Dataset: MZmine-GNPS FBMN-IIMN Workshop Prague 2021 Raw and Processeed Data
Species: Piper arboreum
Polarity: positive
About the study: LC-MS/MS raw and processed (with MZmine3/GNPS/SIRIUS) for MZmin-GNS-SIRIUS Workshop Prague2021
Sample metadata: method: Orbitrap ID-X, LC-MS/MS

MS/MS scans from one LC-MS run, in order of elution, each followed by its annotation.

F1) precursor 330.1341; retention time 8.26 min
70.065 [15%][C4H8N+]  115.054 [3%]  130.086 [17%][C6H12NO2+]  131.049 [4%]  135.044 [100%][C8H7O2+]  161.060 [3%]  201.053 [4%]  202.057 [7%]  203.060 [10%]  225.063 [3%]  293.233 [3%]
Assignment: Ion formula probably C18H20NO5+. (p = 0.63).
Ranked candidates: dipiperonylaminoethanol, OCCN(Cc1ccc2c(c1)OCO2)Cc1ccc2c(c1)OCO2 as [M+H]+, p=12%; [4-(3-methoxy-3-oxoprop-1-enyl)phenyl] 4-methoxybenzoate, COC(=O)C=Cc1ccc(OC(=O)c2ccc(OC)cc2)cc1 as [M+NH4]+, p=3%; none of these, p=85%

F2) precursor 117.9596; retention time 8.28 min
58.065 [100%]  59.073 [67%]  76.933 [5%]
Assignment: Not annotated.

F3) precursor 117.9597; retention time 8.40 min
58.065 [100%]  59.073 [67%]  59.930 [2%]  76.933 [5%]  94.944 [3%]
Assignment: No annotation.

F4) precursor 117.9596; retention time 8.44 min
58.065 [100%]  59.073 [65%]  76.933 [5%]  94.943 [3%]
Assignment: Unknown.

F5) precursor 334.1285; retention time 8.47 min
69.033 [3%]  114.055 [100%][C5H8NO2+]  137.060 [38%][C8H9O2+]  179.070 [82%][C10H11O3+]  221.081 [3%]
Assignment: Composition C17H20NO6+; not identified further. Class: Phenol esters. (p = 0.98)

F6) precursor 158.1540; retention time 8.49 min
57.070 [100%][C4H9+]  74.937 [5%]  75.935 [3%]  78.997 [9%]  92.948 [2%]  97.007 [14%]  102.091 [47%][C5H12NO+]  106.992 [2%]  158.154 [9%][C9H20NO+ (precursor)]
Assignment: Likely formula C9H19NO ([M+H]+, ion C9H20NO+). (p = 0.92)

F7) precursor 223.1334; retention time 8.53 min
57.070 [100%][C4H9+]  68.997 [13%][C3HO2+]  69.070 [14%][C5H9+]  79.054 [10%][C6H7+]  81.070 [39%][C6H9+]  93.070 [6%][C7H9+]  97.064 [17%][C6H9O+]  105.069 [6%][C8H9+]  107.085 [6%][C8H11+]  121.065 [7%][C8H9O+]  149.059 [9%][C9H9O2+]  159.117 [6%][C12H15+]  177.127 [7%][C12H17O+]  190.063 [8%]
Assignment: Composition C13H19O3+; not identified further. (p = 1.00)

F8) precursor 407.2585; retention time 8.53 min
81.069 [59%][C6H9+]  93.069 [66%][C7H9+]  95.049 [93%][C6H7O+]  105.069 [88%][C8H9+]  107.085 [57%][C8H11+]  119.085 [75%][C9H11+]  143.085 [64%][C11H11+]  145.101 [100%][C11H13+]  151.075 [74%][C9H11O2+]  157.101 [79%][C12H13+]  159.117 [81%][C12H15+]  165.091 [53%][C10H13O2+]  171.117 [66%][C13H15+]  199.112 [44%][C14H15O+]
Assignment: Ion formula probably C27H35O3+. (p = 0.84)

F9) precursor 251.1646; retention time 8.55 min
55.054 [25%][C4H7+]  71.049 [23%][C4H7O+]  81.070 [24%][C6H9+]  93.070 [19%][C7H9+]  95.085 [41%][C7H11+]  105.070 [19%][C8H9+]  107.085 [100%][C8H11+]  111.080 [38%][C7H11O+]  119.085 [26%][C9H11+]  125.096 [20%][C8H13O+]  127.075 [29%][C7H11O2+]  133.101 [24%][C10H13+]  153.091 [70%][C9H13O2+]  191.143 [19%][C13H19O+]
Assignment: Likely formula C15H22O3 ([M+H]+, ion C15H23O3+). (p = 0.85)

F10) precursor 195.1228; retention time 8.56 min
57.070 [100%][C4H9+]  68.942 [3%]  71.049 [3%]  71.929 [3%]  71.940 [7%]  81.070 [2%]  89.059 [12%][C4H9O2+]  111.044 [10%][C6H7O2+]  112.966 [3%]  123.044 [3%]  130.966 [3%]  135.044 [3%]  136.047 [5%]  138.066 [6%]
Assignment: Likely formula C8H18O5 ([M+H]+, ion C8H19O5+). (p = 0.98).
Ranked candidates for C8H18O5 [M+H]+: 1-[1-[1-(1-hydroxyethoxy)ethoxy]ethoxy]ethanol, CC(O)OC(C)OC(C)OC(C)O, p=9%; 1-butoxyperoxyperoxybutane, CCCCOOOOOCCCC, p=5%; 2-methyl-2-[(2-methylpropan-2-yl)oxyperoxyperoxy]propane, CC(C)(C)OOOOOC(C)(C)C, p=5%; none of these, p=81%

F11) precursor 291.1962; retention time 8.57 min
93.070 [9%][C7H9+]  95.085 [15%][C7H11+]  107.049 [13%][C7H7O+]  107.085 [7%][C8H11+]  111.080 [44%][C7H11O+]  119.085 [6%][C9H11+]  121.101 [7%][C9H13+]  123.080 [32%][C8H11O+]  133.101 [9%][C10H13+]  149.096 [7%][C10H13O+]  151.075 [100%][C9H11O2+]  189.128 [20%][C13H17O+]  191.143 [13%][C13H19O+]  207.138 [32%]
Assignment: Composition C18H27O3+; not identified further. (p = 0.97)

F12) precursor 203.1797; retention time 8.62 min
55.054 [28%][C4H7+]  67.054 [41%][C5H7+]  69.070 [25%][C5H9+]  81.070 [36%][C6H9+]  91.054 [30%][C7H7+]  93.070 [26%][C7H9+]  95.085 [57%][C7H11+]  105.070 [100%][C8H9+]  107.085 [28%][C8H11+]  109.101 [52%][C8H13+]  119.085 [78%][C9H11+]  121.101 [18%][C9H13+]  133.101 [44%][C10H13+]  147.117 [44%][C11H15+]
Assignment: Composition C15H23+; not identified further. (p = 1.00)

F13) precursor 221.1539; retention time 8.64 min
55.054 [50%][C4H7+]  67.054 [53%][C5H7+]  69.070 [24%][C5H9+]  81.070 [48%][C6H9+]  91.054 [28%][C7H7+]  93.069 [51%][C7H9+]  95.085 [65%][C7H11+]  105.069 [68%][C8H9+]  107.085 [59%][C8H11+]  109.101 [100%][C8H13+]  119.085 [53%][C9H11+]  121.101 [22%][C9H13+]  133.101 [24%][C10H13+]  147.116 [34%][C11H15+]
Assignment: Composition C14H21O2+; not identified further. (p = 1.00)

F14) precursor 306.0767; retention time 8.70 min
98.059 [3%]  151.075 [2%]  192.081 [2%][C14H10N+]  220.076 [17%][C15H10NO+]  248.071 [27%][C16H10NO2+]  250.086 [3%][C16H12NO2+]  260.071 [4%][C17H10NO2+]  263.059 [2%]  264.066 [5%][C16H10NO3+]  274.051 [2%]  278.082 [32%][C17H12NO3+]  278.116 [1%]  288.066 [4%]  306.076 [100%][C18H12NO4+ (precursor)]
Assignment: Likely formula C18H11NO4 ([M+H]+, ion C18H12NO4+). (p = 0.94).
Ranked candidates for C18H11NO4 [M+H]+: Cepharadione A, CN1C(=O)C(=O)c2cc3c(c4c2c1cc1ccccc14)OCO3, p=23%; none of these, p=77%

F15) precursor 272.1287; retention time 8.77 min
70.065 [5%]  72.081 [4%]  98.060 [15%][C5H8NO+ from *C(=O)N1CCCC1]  115.054 [32%][C9H7+]  117.070 [3%][C9H9+]  135.044 [96%][C8H7O2+]  136.047 [2%]  136.075 [3%][C8H10NO+]  137.083 [6%]  143.049 [28%][C10H7O+]  159.044 [7%][C10H7O2+]  171.044 [22%][C11H7O2+]  173.060 [12%][C11H9O2+ from *C=CC=Cc1ccc2c(c1)OCO2]  201.054 [100%][C12H9O3+ from *C(=O)C=CC=Cc1ccc2c(c1)OCO2]
Assignment: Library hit: Piperyline; C16H17NO3; [M+H]+; O=C(C=CC=Cc1ccc2c(c1)OCO2)N1CCCC1. Isomers are not excluded. (Organoheterocyclic compounds > Benzodioxoles)

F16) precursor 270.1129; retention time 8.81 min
68.049 [8%][C4H6N+]  96.044 [19%][C5H6NO+]  115.054 [27%][C9H7+]  117.070 [2%][C9H9+]  135.044 [100%][C8H7O2+]  135.068 [6%]  143.049 [23%][C10H7O+]  159.044 [6%][C10H7O2+]  171.044 [15%][C11H7O2+]  173.060 [8%][C11H9O2+]  201.055 [54%][C12H9O3+]
Assignment: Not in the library, but it fragments like Piperine (O=C(C=CC=Cc1ccc2c(c1)OCO2)N1CCCCC1) offset by -16.0313 = -CH4. Ion C16H16NO3+, neutral C16H15NO3.

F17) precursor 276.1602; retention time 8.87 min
72.081 [100%][C4H10N+]  84.960 [8%]  98.060 [34%][C5H8NO+]  131.049 [9%][C9H7O+]  147.082 [5%]  154.123 [9%][C9H16NO+]  161.061 [6%]  162.879 [4%]  177.784 [5%]  180.889 [25%]  190.873 [7%]  208.884 [16%]  226.895 [6%]  251.290 [5%]
Assignment: Likely formula C16H21NO3 ([M+H]+, ion C16H22NO3+). Class: Benzodioxoles. (p = 0.95).
Ranked candidates for C16H21NO3 [M+H]+: 5-(1,3-benzodioxol-5-yl)-1-pyrrolidin-1-ylpentan-1-one, O=C(CCCCc1ccc2c(c1)OCO2)N1CCCC1, p=49%; none of these, p=51%

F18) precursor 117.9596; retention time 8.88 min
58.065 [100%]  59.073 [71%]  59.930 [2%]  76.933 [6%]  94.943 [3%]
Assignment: No confident match or formula.

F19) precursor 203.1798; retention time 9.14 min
55.054 [14%][C4H7+]  67.054 [19%][C5H7+]  69.070 [14%][C5H9+]  81.070 [34%][C6H9+]  91.054 [17%][C7H7+]  93.070 [17%][C7H9+]  95.085 [39%][C7H11+]  105.069 [100%][C8H9+]  107.085 [17%][C8H11+]  109.101 [19%][C8H13+]  119.085 [49%][C9H11+]  121.101 [11%][C9H13+]  133.101 [42%][C10H13+]  147.116 [30%][C11H15+]
Assignment: Composition C15H23+; not identified further. (p = 1.00)

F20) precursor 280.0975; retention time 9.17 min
192.912 [3%]  219.068 [34%][C15H9NO+•]  220.060 [4%]  235.063 [8%]  236.071 [41%][C15H10NO2+]  247.063 [3%]  248.070 [2%]  251.057 [7%]  264.065 [100%][C16H10NO3+]  265.073 [27%][C16H11NO3+•]  280.097 [40%][C17H14NO3+ (precursor)]
Assignment: Likely formula C17H13NO3 ([M+H]+, ion C17H14NO3+). (p = 0.94).
Ranked candidates for C17H13NO3 [M+H]+: Aristolactam BII, COc1cc2c3c(cc4ccccc4c3c1OC)N=C2O, p=22%; COc1cc2ccnc3c2c(c1OC)-c1cc(O)ccc1-3, p=7%; COc1cc2ccnc3c2c(c1OC)-c1c(O)cccc1-3, p=4%; none of these, p=67%

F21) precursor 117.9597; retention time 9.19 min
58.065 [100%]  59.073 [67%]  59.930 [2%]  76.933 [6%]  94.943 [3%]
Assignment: Unknown.

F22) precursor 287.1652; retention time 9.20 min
67.054 [5%][C5H7+]  79.054 [3%]  81.070 [14%][C6H9+]  93.070 [3%]  95.049 [3%]  95.085 [6%][C7H11+]  109.065 [4%]  109.101 [11%][C8H13+]  123.117 [11%][C9H15+]  135.044 [5%][C8H7O2+]  137.060 [3%]  151.039 [8%][C8H7O3+]  165.055 [100%][C9H9O3+]  189.055 [6%][C11H9O3+]
Assignment: Composition C18H23O3+; not identified further. (p = 0.93)

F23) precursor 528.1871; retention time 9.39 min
89.059 [11%][C4H9O2+]  91.054 [4%][C7H7+]  119.049 [17%][C8H7O+]  133.086 [6%][C6H13O3+]  147.044 [30%][C9H7O2+]  169.936 [3%]  175.039 [81%][C10H7O3+]  207.065 [100%][C11H11O4+]  232.192 [3%]  354.751 [3%]  473.797 [3%]
Assignment: Composition C27H30NO10+; not identified further. (p = 0.94)

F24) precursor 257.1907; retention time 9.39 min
93.069 [29%][C7H9+]  105.069 [34%][C8H9+]  107.085 [28%][C8H11+]  109.101 [15%][C8H13+]  119.085 [32%][C9H11+]  121.101 [100%][C9H13+]  131.085 [17%][C10H11+]  135.080 [16%][C9H11O+]  143.085 [23%][C11H11+]  145.101 [20%][C11H13+]  157.101 [24%][C12H13+]  159.117 [25%][C12H15+]  173.132 [22%][C13H17+]  199.148 [19%][C15H19+]
Assignment: Composition C18H25O+; not identified further. Class: Prenol lipids. (p = 1.00)

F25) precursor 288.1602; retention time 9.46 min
57.070 [9%]  70.065 [16%]  86.096 [15%][C5H12N+]  88.075 [50%][C4H10NO+]  92.957 [4%]  95.085 [4%]  106.086 [15%][C4H12NO2+]  132.857 [4%]  135.044 [100%][C8H7O2+]  138.091 [24%][C8H12NO+]  161.060 [4%][C10H9O2+]  227.200 [13%]  288.160 [5%][C17H22NO3+ (precursor)]
Assignment: Level 3: C17H21NO3 | [M+H]+ | Piperanine or isomer | O=C(C=CCCc1ccc2c(c1)OCO2)N1CCCCC1. (Benzodioxoles)

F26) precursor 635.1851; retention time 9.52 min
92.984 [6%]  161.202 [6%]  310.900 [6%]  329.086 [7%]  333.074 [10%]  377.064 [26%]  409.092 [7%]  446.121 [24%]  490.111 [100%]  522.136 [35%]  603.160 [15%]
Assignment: Unknown.

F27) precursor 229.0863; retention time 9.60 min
55.018 [100%][C3H3O+]  55.934 [5%]  115.054 [6%][C9H7+]  143.049 [7%][C10H7O+]  143.085 [6%][C11H11+]  153.070 [6%][C12H9+]  160.052 [5%]  171.080 [18%][C12H11O+]  173.060 [19%][C11H9O2+]  181.065 [5%][C13H9O+]  185.060 [6%][C12H9O2+]  199.075 [4%][C13H11O2+]  201.054 [7%][C12H9O3+]  229.086 [12%][C14H13O3+ (precursor)]
Assignment: Composition C14H13O3+; not identified further. (p = 0.99)

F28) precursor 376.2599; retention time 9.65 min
125.070 [2%]  126.055 [5%][C6H8NO2+]  208.145 [3%]  209.128 [49%][C11H17N2O2+]  210.112 [6%][C11H16NO3+]  218.129 [14%][C12H16N3O+]  219.113 [4%]  274.191 [2%]  275.176 [18%][C16H23N2O2+]  292.202 [46%][C18H28O3+•]  293.187 [45%][C19H23N3+•]  302.186 [77%][C17H24N3O2+]  358.248 [6%][C21H32N3O2+]  376.260 [100%][C21H34N3O3+ (precursor)]
Assignment: Composition C21H34N3O3+; not identified further. Class: Benzene and substituted derivatives. (p = 0.94)

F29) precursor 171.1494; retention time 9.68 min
53.939 [31%]  55.054 [41%][C4H7+]  57.070 [5%][C4H9+]  60.957 [8%]  70.942 [6%]  72.044 [100%][C3H6NO+]  78.997 [23%]  83.085 [18%][C6H11+]  88.952 [52%]  89.071 [18%][C3H9N2O+]  97.007 [16%]  106.963 [7%]  120.023 [4%]  126.955 [7%]
Assignment: Likely formula C9H18N2O ([M+H]+, ion C9H19N2O+). (p = 0.96).
Ranked candidates for C9H18N2O [M+H]+: 3-Cyclohexyl-1,1-dimethylurea, CN(C)C(=O)NC1CCCCC1, p=45%; none of these, p=55%

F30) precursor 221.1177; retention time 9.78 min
69.070 [76%][C5H9+]  79.054 [5%][C6H7+]  91.054 [10%][C7H7+]  95.049 [7%][C6H7O+]  105.033 [19%][C7H5O+]  107.049 [6%][C7H7O+]  109.065 [16%][C7H9O+]  121.028 [6%][C7H5O2+]  133.028 [25%][C8H5O2+]  135.044 [18%][C8H7O2+]  137.060 [13%][C8H9O2+]  151.039 [9%][C8H7O3+]  165.055 [100%][C9H9O3+]  189.091 [7%][C12H13O2+]
Assignment: Composition C13H17O3+; not identified further. Class: Benzene and substituted derivatives. (p = 1.00)

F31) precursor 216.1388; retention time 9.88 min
55.018 [9%][C3H3O+]  68.049 [38%][C4H6N+]  70.065 [8%][C4H8N+]  79.054 [13%][C6H7+]  81.070 [18%][C6H9+]  91.054 [100%][C7H7+]  96.044 [71%][C5H6NO+]  105.070 [10%][C8H9+]  106.065 [9%][C7H8N+]  107.049 [20%][C7H7O+]  117.070 [12%][C9H9+]  119.085 [44%][C9H11+]  135.068 [40%][C8H9NO+•]  147.080 [11%][C10H11O+]
Assignment: Likely formula C14H17NO ([M+H]+, ion C14H18NO+). (p = 0.95).
Ranked candidates for C14H17NO [M+H]+: CC=CC=CC=CC=CC(=O)N1C=CCC1 (in silico), p=14%; none of these, p=86%

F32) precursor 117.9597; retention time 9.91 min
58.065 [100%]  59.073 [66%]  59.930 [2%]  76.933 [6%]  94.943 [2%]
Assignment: Unknown.

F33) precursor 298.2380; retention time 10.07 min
57.070 [79%][C4H9+]  67.054 [46%][C5H7+]  69.070 [57%][C5H9+]  71.085 [56%][C5H11+]  81.070 [100%][C6H9+]  83.085 [37%][C6H11+]  85.101 [15%][C6H13+]  95.085 [81%][C7H11+]  97.101 [27%][C7H13+]  107.085 [14%][C8H11+]  109.101 [38%][C8H13+]  119.085 [16%][C9H11+]  123.117 [21%][C9H15+]  133.101 [16%][C10H13+]
Assignment: Composition C17H32NO3+; not identified further. (p = 1.00)
